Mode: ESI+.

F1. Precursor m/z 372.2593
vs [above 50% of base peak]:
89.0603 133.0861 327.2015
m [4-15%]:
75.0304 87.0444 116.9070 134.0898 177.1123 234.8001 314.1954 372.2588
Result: Likely formula C16H34O8 ([M+NH4]+, ion C16H38NO8+). Class: Organooxygen compounds. Retention 2.2 min.
Annotated peaks: m/z 87.0444 C4H7O2+; m/z 89.0603 C4H9O2+; m/z 133.0861 C6H13O3+; m/z 177.1123 C8H17O4+; m/z 327.2015 C14H31O8+; m/z 372.2588 C16H38NO8+ precursor
Chance of each structure for C16H34O8 [M+NH4]+: CCOCCOCCOCCOCCOCCOCCOCCO (0.30); other (0.70)

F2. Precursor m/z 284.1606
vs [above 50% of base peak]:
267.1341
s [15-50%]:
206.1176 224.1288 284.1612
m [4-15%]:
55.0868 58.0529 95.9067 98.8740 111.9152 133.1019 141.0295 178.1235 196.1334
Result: Tentative composition C13H22N3O4+. Retention 2.3 min.
Annotated peaks: m/z 133.1019 C10H13+; m/z 141.0295 C5H5N2O3+; m/z 178.1235 C11H16NO+; m/z 196.1334 C11H18NO2+; m/z 206.1176 C12H16NO2+; m/z 224.1288 C12H18NO3+; m/z 267.1341 C13H19N2O4+; m/z 284.1612 C13H22N3O4+ precursor

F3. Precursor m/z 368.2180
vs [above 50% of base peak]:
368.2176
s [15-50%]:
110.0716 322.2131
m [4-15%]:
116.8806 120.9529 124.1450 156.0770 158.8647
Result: Ion formula C18H30N3O5+; adduct and structure open. Retention 2.3 min.
Annotated peaks: m/z 110.0716 C5H8N3+; m/z 156.0770 C6H10N3O2+; m/z 322.2131 C17H28N3O3+; m/z 368.2176 C18H30N3O5+ precursor

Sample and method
Sample origin: Rattus norvegicus
Acquired on: Q Exactive
Study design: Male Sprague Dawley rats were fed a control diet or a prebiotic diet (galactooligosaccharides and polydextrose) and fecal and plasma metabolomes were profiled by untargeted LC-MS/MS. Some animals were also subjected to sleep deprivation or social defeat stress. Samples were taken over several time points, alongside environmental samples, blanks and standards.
Latitude and longitude as deposited: 42.06 N, 87.67 W
Treatment: prebiotic diet (GOS and polydextrose)
Extract: methanol-water methanol-water (4:1)
Strain: Sprague Dawley
Sleep: ad libitum
Method: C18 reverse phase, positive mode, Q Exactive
Material: blood plasma
Time: time point 4
Data set: ONR Primary - Stool and Plasma
